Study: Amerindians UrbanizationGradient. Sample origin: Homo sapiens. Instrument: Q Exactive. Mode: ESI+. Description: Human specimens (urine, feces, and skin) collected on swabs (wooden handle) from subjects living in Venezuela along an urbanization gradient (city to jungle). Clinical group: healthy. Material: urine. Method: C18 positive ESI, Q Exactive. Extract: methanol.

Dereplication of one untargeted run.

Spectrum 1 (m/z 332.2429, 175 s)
60.0813: 13 [C3H10N+]
69.0704: 5 [C5H9+]
81.0701: 10 [C6H9+]
85.0286: 100 [C4H5O2+]
93.0699: 7 [C7H9+]
95.0855: 7 [C7H11+]
103.0392: 5 [C4H7O3+]
107.0857: 6 [C8H11+]
135.1168: 17 [C10H15+]
147.1170: 6 [C11H15+]
149.1333: 5 [C11H17+]
153.1276: 24 [C10H17O+]
171.1380: 10 [C10H19O2+]
253.1953: 8
255.1583: 8 [C14H23O4+ loss of C3H11NO]
271.2058: 12
313.2175: 5
332.2437: 73 [precursor]
Annotation: [M+H]+ of CAR 10:0;O, C17H33NO5 (rule-based lipid annotation). The places of the oxygens and of any double bond are not determined.

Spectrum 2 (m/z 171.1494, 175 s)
55.0548: 20 [C4H7+]
69.0703: 9 [C5H9+]
72.0447: 48 [C3H6NO+ loss of C6H13N]
81.0702: 9 [C6H9+ loss of C3H10N2O]
83.0857: 25 [C6H11+ loss of C3H8N2O]
88.9527: 51
89.0711: 76 [C3H9N2O+ loss of C6H10]
97.0648: 8 [C6H9O+ loss of C3H10N2]
97.1013: 18 [C7H13+ loss of C2H6N2O]
100.0758: 16 [C5H10NO+ loss of C4H9N]
105.0336: 22
106.9633: 16
107.0857: 11 [C8H11+ loss of CH8N2O]
125.0965: 9 [C8H13O+ loss of CH6N2]
130.9666: 12
148.9772: 30
150.0079: 11
171.1494: 100 [precursor]
Annotation: Composition C9H19N2O+; not identified further.
Structure candidates for C9H18N2O [M+H]+, most likely first: 3-Cyclohexyl-1,1-dimethylurea, CN(C)C(=O)NC1CCCCC1: 0.36; other: 0.64

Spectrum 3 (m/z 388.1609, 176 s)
85.0287: 4 [C4H5O2+]
89.0599: 5 [C4H9O2+]
107.0494: 6 [C7H7O+]
133.1015: 2
135.0807: 7 [C9H11O+]
141.0182: 5 [C6H5O4+]
154.0626: 15 [C8H10O3+•]
163.0755: 34 [C10H11O2+]
180.0784: 13 [C10H12O3+•]
195.1017: 100 [C11H15O3+]
196.1051: 4
211.1690: 2
Annotation: Ion C17H26NO9+, likely [M+NH4]+ of C17H22O9; structure open. Class: Organooxygen compounds.
Structure candidates for C17H22O9 [M+NH4]+, most likely first: C=CCc1cc(OC)c(OC2OC(C(=O)O)C(O)C(O)C2O)c(OC)c1 (in silico): 0.16; C=CCc1cc(OC)c(OC)c(OC2OC(C(=O)O)C(O)C(O)C2O)c1 (in silico): 0.04; other: 0.80

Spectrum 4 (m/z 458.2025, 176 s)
85.0285: 2
127.0756: 3
141.0183: 8 [C6H5O4+]
151.0756: 100 [C9H11O2+]
152.0790: 3
175.0757: 4 [C11H11O2+]
229.1224: 4 [C15H17O2+]
247.1330: 38 [C15H19O3+]
248.1365: 2
265.1435: 29 [C15H21O4+]
Annotation: Ion C21H32NO10+, likely [M+NH4]+ of C21H28O10; structure open. Class: Organooxygen compounds.
Structure candidates for C21H28O10 [M+NH4]+, most likely first: gamma-CEHC glucuronide, Cc1c(OC2OC(C(=O)O)C(O)C(O)C2O)cc2c(c1C)OC(C)(CCC(=O)O)CC2: 0.45; other: 0.55

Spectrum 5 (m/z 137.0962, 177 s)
55.0548: 8 [C4H7+ loss of C5H6O]
55.9349: 12
67.0546: 90 [C5H7+ loss of C4H6O]
69.0703: 8 [C5H9+ loss of C4H4O]
79.0545: 11 [C6H7+ loss of C3H6O]
81.0701: 58 [C6H9+ loss of C3H4O]
91.0544: 100 [C7H7+ loss of C2H6O]
92.0577: 15
93.0700: 21 [C7H9+ loss of C2H4O]
95.0493: 14 [C6H7O+ loss of C3H6]
95.0857: 32 [C7H11+ loss of C2H2O]
107.0856: 6 [C8H11+ loss of CH2O]
109.0649: 28 [C7H9O+ loss of C2H4]
109.1013: 83 [C8H13+ loss of CO]
119.0856: 18 [C9H11+ loss of H2O]
120.0443: 12
128.9509: 22
137.0962: 81 [precursor]
Annotation: Composition C9H13O+; not identified further.

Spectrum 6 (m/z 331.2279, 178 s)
60.0813: 13
67.0547: 21 [C5H7+]
81.0701: 7 [C6H9+]
85.0286: 18 [C4H5O2+]
107.0858: 8 [C8H11+]
109.1014: 85 [C8H13+]
110.1047: 12
127.1119: 40 [C8H15O+]
149.1324: 9 [C11H17+]
161.0965: 10 [C11H13O+]
175.1121: 8 [C12H15O+]
253.1954: 25 [C19H25+ loss of C2H6O3]
271.1577: 7
271.2055: 33 [C19H27O+ loss of C2H4O2]
283.2064: 7 [C20H27O+ loss of CH4O2]
295.2059: 13 [C21H27O+ loss of 2 H2O]
313.2159: 18 [C21H29O2+ loss of H2O]
331.2292: 100 [precursor]
Annotation: Composition C21H31O3+; not identified further. This ion alone may not settle the call.

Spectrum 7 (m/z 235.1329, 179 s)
79.0546: 48 [C6H7+]
81.0701: 56 [C6H9+]
91.0544: 40 [C7H7+]
93.0700: 64 [C7H9+]
105.0700: 65 [C8H9+]
107.0857: 79 [C8H11+]
119.0857: 55 [C9H11+]
121.0649: 69 [C8H9O+]
129.0703: 38 [C10H9+]
133.0649: 92 [C9H9O+]
133.1013: 38 [C10H13+]
135.1171: 49 [C10H15+]
147.1169: 100 [C11H15+ loss of C3H4O3]
171.1169: 73 [C13H15+ loss of CH2O2 + H2O]
189.1275: 45 [C13H17O+ loss of CH2O2]
189.1636: 48
217.1227: 81 [C14H17O2+ loss of H2O]
235.1322: 71 [precursor]
Annotation: Composition C14H19O3+; not identified further.

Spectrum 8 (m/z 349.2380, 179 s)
81.0703: 6 [C6H9+]
95.0858: 6 [C7H11+]
107.0857: 6 [C8H11+]
121.1012: 6 [C9H13+]
145.1013: 6 [C11H13+]
147.1169: 6 [C11H15+]
149.1326: 9 [C11H17+]
161.0962: 12 [C11H13O+]
175.1120: 9 [C12H15O+]
253.1953: 24 [C19H25+ loss of C2H8O4]
271.2056: 40 [C19H27O+ loss of C2H6O3]
283.2048: 10 [C20H27O+ loss of CH6O3]
295.2049: 13 [C21H27O+ loss of 3 H2O]
301.2157: 8 [C20H29O2+ loss of CH4O2]
313.2155: 19 [C21H29O2+ loss of 2 H2O]
331.2267: 100 [C21H31O3+ loss of H2O]
332.2303: 6
349.2383: 17 [precursor]
Annotation: Composition C21H33O4+; not identified further. Class: Steroids and steroid derivatives.

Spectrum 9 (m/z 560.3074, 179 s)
107.0858: 3
141.0182: 5 [C6H5O4+]
145.1012: 3
149.1326: 4
159.1171: 4
161.0966: 4
213.1280: 3
253.1950: 15 [C19H25+]
267.2102: 5 [C20H27+]
271.2057: 23 [C19H27O+]
277.1953: 4
283.2054: 7 [C20H27O+]
295.2051: 19 [C21H27O+]
301.2157: 7 [C20H29O2+]
313.2157: 41
331.2267: 100 [C21H31O3+]
332.2291: 6
349.2381: 21 [C21H33O4+]
Annotation: Ion C27H46NO11+, likely [M+NH4]+ of C27H42O11; structure open.
Structure candidates for C27H42O11 [M+NH4]+, most likely first: Cortolone-3-glucuronide, CC12CC(OC3OC(C(=O)O)C(O)C(O)C3O)CCC1CCC1C2C(=O)CC2(C)C1CCC2(O)C(O)CO: 0.44; CC12CCC(OC3OC(C(=O)O)C(O)C(O)C3O)CC1CCC1C2C(=O)CC2(C)C1CCC2(O)C(O)CO: 0.18; other: 0.38

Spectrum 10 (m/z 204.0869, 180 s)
56.9653: 6
84.0446: 8 [C4H6NO+]
96.0445: 7 [C5H6NO+]
98.0601: 9 [C5H8NO+]
123.0811: 4
126.0551: 26 [C6H8NO2+ loss of C2H6O3]
138.0550: 100 [C7H8NO2+ loss of CH6O3]
139.9823: 7
144.0657: 27 [C6H10NO3+ loss of C2H4O2]
150.0074: 18
160.0340: 10
160.0564: 5
168.0184: 8
168.0658: 10 [C8H10NO3+ loss of 2 H2O]
170.0603: 34
171.0639: 4
186.0764: 5 [C8H12NO4+ loss of H2O]
187.0967: 4
Annotation: Composition C8H14NO5+; not identified further.

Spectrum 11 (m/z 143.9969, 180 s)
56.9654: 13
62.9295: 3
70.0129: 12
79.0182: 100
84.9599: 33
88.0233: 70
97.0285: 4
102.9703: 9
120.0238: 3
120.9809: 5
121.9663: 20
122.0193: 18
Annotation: Unknown.

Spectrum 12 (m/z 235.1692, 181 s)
55.0549: 22 [C4H7+]
81.0701: 34 [C6H9+]
93.0701: 29 [C7H9+]
95.0858: 26 [C7H11+]
105.0700: 30 [C8H9+]
107.0854: 45 [C8H11+]
109.1015: 23 [C8H13+]
118.0863: 39
119.0857: 23 [C9H11+]
131.0860: 23 [C10H11+]
133.1014: 28 [C10H13+]
135.1172: 21 [C10H15+]
145.1010: 21 [C11H13+ loss of C4H10O2]
147.1171: 42 [C11H15+ loss of C4H8O2]
189.1638: 28 [C14H21+ loss of CH2O2]
217.1232: 30
217.1587: 25 [C15H21O+ loss of H2O]
235.1692: 100 [precursor]
Annotation: Composition C15H23O2+; not identified further.

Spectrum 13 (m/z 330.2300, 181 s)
59.0497: 2
60.0813: 16 [C3H10N+]
67.0546: 25 [C5H7+]
83.0857: 3
85.0286: 18 [C4H5O2+]
109.1013: 100 [C8H13+]
110.1045: 3
127.1118: 59 [C8H15O+]
144.1019: 5 [C7H14NO2+]
145.0496: 4 [C6H9O4+]
187.1332: 2
263.0770: 7
271.1539: 8 [C14H23O5+ loss of C3H9N]
307.0660: 2
330.2275: 88 [precursor]
Annotation: Ion C17H32NO5+, likely [M+H]+ of C17H31NO5; structure open.

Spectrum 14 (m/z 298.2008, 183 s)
60.0813: 6 [C3H10N+]
67.0546: 3
69.0339: 3
85.0286: 100 [C4H5O2+]
109.1013: 10 [C8H13+]
137.0962: 8 [C9H13O+]
144.1021: 3
157.0498: 9 [C7H9O4+]
239.1280: 15 [C13H19O4+ loss of C3H9N]
298.2008: 35 [precursor]
Annotation: Lipid: CAR 9:2 (C16H27NO4, [M+H]+). Double-bond position and branching are not determined.

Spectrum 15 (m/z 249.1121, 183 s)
55.0548: 23 [C4H7+]
81.0702: 4
84.0446: 7
91.0541: 7 [C7H7+]
102.0548: 6
130.0497: 6
133.1014: 4
153.0548: 49 [C8H9O3+ loss of C6H8O]
161.0959: 7 [C11H13O+ loss of C3H4O3]
165.0548: 22 [C9H9O3+ loss of C5H8O]
171.0637: 5
173.0688: 5
185.0484: 4
189.0911: 28 [C12H13O2+ loss of C2H4O2]
203.1068: 4
207.1018: 100 [C12H15O3+ loss of C2H2O]
208.1054: 7
249.1110: 8 [precursor]
Annotation: Composition C14H17O4+; not identified further.

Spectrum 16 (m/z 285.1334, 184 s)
85.0286: 27 [C4H5O2+]
121.0650: 14 [C8H9O+]
125.0599: 18 [C7H9O2+]
149.0964: 12 [C10H13O+]
153.0546: 13 [C8H9O3+]
165.0549: 47 [C9H9O3+]
167.0704: 77 [C9H11O3+]
170.0605: 20
189.0907: 13 [C12H13O2+ loss of C2H8O4]
193.0492: 13
203.1065: 16 [C13H15O2+ loss of CH6O4]
205.1220: 18 [C13H17O2+ loss of CH4O4]
207.1018: 100 [C12H15O3+ loss of C2H6O3]
211.0607: 23 [C10H11O5+ loss of C4H10O]
221.1172: 22 [C13H17O3+ loss of CH2O2 + H2O]
223.1335: 33 [C13H19O3+ loss of CH2O3]
249.1120: 35 [C14H17O4+ loss of 2 H2O]
267.1224: 31 [C14H19O5+ loss of H2O]
Annotation: Ion C14H21O6+, likely [M+H]+ of C14H20O6; structure open.
Structure candidates for C14H20O6 [M+H]+, most likely first: Cc1c(CCCC(C)O)oc(CCC(=O)O)c1C(=O)O: 0.21; other: 0.79

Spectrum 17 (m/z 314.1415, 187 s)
76.0218: 8 [C2H6NS+]
81.0701: 14 [C6H9+]
84.0445: 3
97.0649: 3
107.0855: 6 [C8H11+]
109.0649: 100 [C7H9O+]
109.1012: 6 [C8H13+]
118.0321: 7 [C4H8NOS+]
122.0271: 66 [C3H8NO2S+]
123.0804: 4
123.1168: 37 [C9H15+]
130.0500: 7 [C5H8NO3+]
130.0651: 5 [C9H8N+]
133.1013: 3
146.0270: 6 [C5H8NO2S+]
151.1119: 45 [C10H15O+]
164.0377: 22 [C5H10NO3S+]
186.0196: 30
Annotation: Ion C15H24NO4S+, likely [M+H]+ of C15H23NO4S; structure open.

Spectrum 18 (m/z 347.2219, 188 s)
81.0701: 8 [C6H9+]
93.0700: 9 [C7H9+]
95.0856: 8 [C7H11+]
107.0855: 9 [C8H11+]
121.0648: 10 [C8H9O+]
147.1168: 8 [C11H15+]
149.1326: 29 [C11H17+]
151.0755: 12 [C9H11O2+]
175.1120: 8 [C12H15O+]
225.1639: 14 [C17H21+]
243.1744: 18 [C17H23O+]
251.1791: 8 [C19H23+ loss of C2H8O4]
269.1899: 12 [C19H25O+ loss of C2H6O3]
293.1897: 11 [C21H25O+ loss of 3 H2O]
299.2002: 13 [C20H27O2+ loss of CH4O2]
311.2001: 27 [C21H27O2+ loss of 2 H2O]
329.2111: 49 [C21H29O3+ loss of H2O]
347.2222: 100 [precursor]
Annotation: Composition C21H31O4+; not identified further. Class: Steroids and steroid derivatives.

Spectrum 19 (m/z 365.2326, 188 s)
73.0652: 12 [C4H9O+]
87.0443: 14 [C4H7O2+]
121.0648: 14 [C8H9O+]
135.0807: 10 [C9H11O+]
147.1169: 11 [C11H15+]
149.1327: 20 [C11H17+]
175.1119: 11 [C12H15O+]
225.1640: 20
243.1746: 21 [C17H23O+]
251.1796: 10 [C19H23+]
269.1899: 23 [C19H25O+ loss of C2H8O4]
283.2055: 10 [C20H27O+ loss of CH6O4]
293.1897: 14 [C21H25O+ loss of H8O4]
299.2002: 24 [C20H27O2+ loss of CH6O3]
311.2002: 46 [C21H27O2+ loss of 3 H2O]
317.2111: 20 [C20H29O3+ loss of CH4O2]
329.2112: 100 [C21H29O3+ loss of 2 H2O]
347.2221: 90 [C21H31O4+ loss of H2O]
Annotation: Composition C21H33O5+; not identified further. Class: Steroids and steroid derivatives.

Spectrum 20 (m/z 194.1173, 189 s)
56.9654: 4
58.0657: 17
89.0598: 4
91.0544: 7 [C7H7+]
93.0700: 4 [C7H9+]
105.0337: 15 [C7H5O+ loss of C4H11NO]
105.0702: 5 [C8H9+ loss of C3H7NO2]
107.0491: 6 [C7H7O+ loss of C4H9NO]
107.0854: 4 [C8H11+ loss of C3H5NO2]
109.9588: 4
119.0491: 4 [C8H7O+ loss of C3H9NO]
133.0648: 8 [C9H9O+ loss of C2H7NO]
133.1013: 8 [C10H13+ loss of CH3NO2]
135.0442: 56 [C8H7O2+ loss of C3H9N]
135.1173: 5 [C10H15+ loss of CHNO2]
149.0964: 3 [C10H13O+ loss of CH3NO]
177.0547: 9
194.1177: 100 [precursor]
Annotation: Composition C11H16NO2+; not identified further.
